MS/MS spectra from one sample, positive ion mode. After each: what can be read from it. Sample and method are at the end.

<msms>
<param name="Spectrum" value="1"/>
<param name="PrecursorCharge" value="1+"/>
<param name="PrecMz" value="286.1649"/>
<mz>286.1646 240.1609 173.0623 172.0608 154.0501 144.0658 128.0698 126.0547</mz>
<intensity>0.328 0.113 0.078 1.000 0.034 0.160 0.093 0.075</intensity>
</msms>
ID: C14H24NO5+; most likely C14H23NO5 as [M+H]+. No structure assigned. Class: Carboxylic acids and derivatives. Retention time: 137 s.
Peaks: 126.0547: C6H8NO2+; 128.0698: C6H10NO2+; 144.0658: C6H10NO3+; 172.0608: C7H10NO4+; 286.1646: C14H24NO5+ precursor

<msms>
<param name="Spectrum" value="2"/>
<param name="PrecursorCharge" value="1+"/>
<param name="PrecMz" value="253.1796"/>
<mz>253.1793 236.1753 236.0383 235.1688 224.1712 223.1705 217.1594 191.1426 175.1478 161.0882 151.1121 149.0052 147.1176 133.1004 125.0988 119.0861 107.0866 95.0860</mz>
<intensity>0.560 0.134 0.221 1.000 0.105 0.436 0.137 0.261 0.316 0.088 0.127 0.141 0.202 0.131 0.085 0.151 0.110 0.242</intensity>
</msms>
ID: The ion is C15H25O3+. Retention time: 144 s.
Peaks: 95.0860: C7H11+; 119.0861: C9H11+; 133.1004: C10H13+; 147.1176: C11H15+; 151.1121: C10H15O+; 175.1478: C13H19+ (loss of C2H6O3); 191.1426: C13H19O+ (loss of C2H6O2); 217.1594: C15H21O+ (loss of 2 H2O); 235.1688: C15H23O2+ (loss of H2O); 253.1793: C15H25O3+ precursor

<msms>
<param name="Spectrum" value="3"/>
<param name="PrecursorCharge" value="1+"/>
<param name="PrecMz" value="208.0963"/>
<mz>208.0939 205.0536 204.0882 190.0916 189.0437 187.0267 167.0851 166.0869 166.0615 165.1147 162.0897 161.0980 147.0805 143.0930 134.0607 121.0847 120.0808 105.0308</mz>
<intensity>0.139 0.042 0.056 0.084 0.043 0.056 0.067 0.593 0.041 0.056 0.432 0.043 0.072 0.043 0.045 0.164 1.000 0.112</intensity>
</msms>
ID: C11H14NO3+; most likely C11H13NO3 as [M+H]+. No structure assigned. Class: Carboxylic acids and derivatives. Retention time: 149 s.
Candidates for C11H13NO3 [M+H]+, with the chance of each: N-acetylphenylalanine, CC(=O)NC(Cc1ccccc1)C(=O)O 0.36; not listed 0.64
Peaks: 120.0808: C8H10N+ (loss of C3H4O3); 134.0607: C8H8NO+ (loss of C3H6O2); 147.0805: C10H11O+ (loss of CH3NO2); 166.0869: C9H12NO2+ (loss of C2H2O)

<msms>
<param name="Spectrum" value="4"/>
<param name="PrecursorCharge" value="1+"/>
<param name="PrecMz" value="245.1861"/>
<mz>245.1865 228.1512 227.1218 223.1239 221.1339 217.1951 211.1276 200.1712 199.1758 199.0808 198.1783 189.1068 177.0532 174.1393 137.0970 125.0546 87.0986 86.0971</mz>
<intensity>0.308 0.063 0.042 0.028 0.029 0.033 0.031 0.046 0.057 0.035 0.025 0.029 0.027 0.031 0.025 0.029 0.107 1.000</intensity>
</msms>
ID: C12H25N2O3+; most likely C12H24N2O3 as [M+H]+. No structure assigned. Class: Carboxylic acids and derivatives. Retention time: 167 s.
Candidates for C12H24N2O3 [M+H]+, with the chance of each: Leucylleucine, CC(C)CC(N)C(=O)NC(CC(C)C)C(=O)O 0.12; H-Leu-Ile-OH, CCC(C)C(NC(=O)C(N)CC(C)C)C(=O)O 0.08; H-Ile-Leu-OH, CCC(C)C(N)C(=O)NC(CC(C)C)C(=O)O 0.05; Isoleucylisoleucine, CCC(C)C(N)C(=O)NC(C(=O)O)C(C)CC 0.04; not listed 0.71
Peaks: 86.0971: C5H12N+; 245.1865: C12H25N2O3+ precursor

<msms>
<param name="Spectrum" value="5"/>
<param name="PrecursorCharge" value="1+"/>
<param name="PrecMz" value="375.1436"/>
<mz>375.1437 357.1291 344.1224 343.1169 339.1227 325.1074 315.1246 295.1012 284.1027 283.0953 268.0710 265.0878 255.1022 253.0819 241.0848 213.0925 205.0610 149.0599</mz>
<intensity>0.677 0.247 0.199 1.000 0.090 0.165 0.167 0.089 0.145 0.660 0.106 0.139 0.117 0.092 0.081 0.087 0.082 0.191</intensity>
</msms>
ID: The ion is C20H23O7+. Retention time: 172 s.
Candidates for C20H22O7 [M+H]+, with the chance of each: CCc1c(C)cc2c(c1O)C(=O)C1=C(C2=O)C(C)(C)OC1(OC)C(=O)OC 0.21; COc1cc2c(c(OC)c1O)C1Cc3cc(OC)c(O)c(OC)c3C(C2)O1 0.19; not listed 0.60
Peaks: 149.0599: C9H9O2+; 241.0848: C15H13O3+; 255.1022: C16H15O3+; 283.0953: C17H15O4+ (loss of C3H8O3); 284.1027: C17H16O4+•; 325.1074: C19H17O5+ (loss of CH6O2); 339.1227: C20H19O5+ (loss of 2 H2O); 343.1169: C19H19O6+ (loss of CH4O); 375.1437: C20H23O7+ precursor

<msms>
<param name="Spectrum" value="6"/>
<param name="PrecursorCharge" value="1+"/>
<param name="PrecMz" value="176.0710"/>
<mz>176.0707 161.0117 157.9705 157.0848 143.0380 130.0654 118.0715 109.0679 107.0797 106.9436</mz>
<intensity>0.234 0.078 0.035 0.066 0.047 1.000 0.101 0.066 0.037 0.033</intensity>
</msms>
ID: C10H10NO2+; most likely C10H9NO2 as [M+H]+. No structure assigned. Retention time: 174 s.
Candidates for C10H9NO2 [M+H]+, with the chance of each: Indole-3-acetic acid, O=C(O)Cc1c[nH]c2ccccc12 0.30; not listed 0.70
Peaks: 130.0654: C9H8N+ (loss of CH2O2); 176.0707: C10H10NO2+ precursor

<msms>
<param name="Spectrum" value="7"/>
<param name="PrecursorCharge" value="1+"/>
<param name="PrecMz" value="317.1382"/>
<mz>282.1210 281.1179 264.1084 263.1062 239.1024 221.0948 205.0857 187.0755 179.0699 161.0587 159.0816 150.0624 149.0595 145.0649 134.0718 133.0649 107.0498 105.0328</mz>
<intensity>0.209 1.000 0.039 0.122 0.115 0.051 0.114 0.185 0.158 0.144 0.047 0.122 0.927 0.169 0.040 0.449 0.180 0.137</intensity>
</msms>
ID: The ion is C18H21O5+. Retention time: 177 s.
Peaks: 105.0328: C7H5O+; 107.0498: C7H7O+; 133.0649: C9H9O+; 145.0649: C10H9O+; 149.0595: C9H9O2+; 161.0587: C10H9O2+; 179.0699: C10H11O3+; 187.0755: C12H11O2+; 205.0857: C12H13O3+; 263.1062: C18H15O2+ (loss of 3 H2O); 281.1179: C18H17O3+ (loss of 2 H2O)

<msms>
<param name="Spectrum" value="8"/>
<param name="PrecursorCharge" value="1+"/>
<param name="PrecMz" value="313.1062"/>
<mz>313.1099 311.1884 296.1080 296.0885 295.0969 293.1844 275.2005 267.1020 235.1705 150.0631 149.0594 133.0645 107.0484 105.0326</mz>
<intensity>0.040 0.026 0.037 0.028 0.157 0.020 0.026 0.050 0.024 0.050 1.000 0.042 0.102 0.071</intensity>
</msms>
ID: C18H17O5+; most likely C18H16O5 as [M+H]+. No structure assigned. Retention time: 185 s.
Peaks: 105.0326: C7H5O+; 107.0484: C7H7O+; 133.0645: C9H9O+; 149.0594: C9H9O2+; 267.1020: C17H15O3+ (loss of CH2O2); 295.0969: C18H15O4+ (loss of H2O); 313.1099: C18H17O5+ precursor

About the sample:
Species: Homo sapiens
Acquired on: maXis
Material: feces
Study: Danone fermentation study
Tags: fecal, fermentation, fermented foods
MassIVE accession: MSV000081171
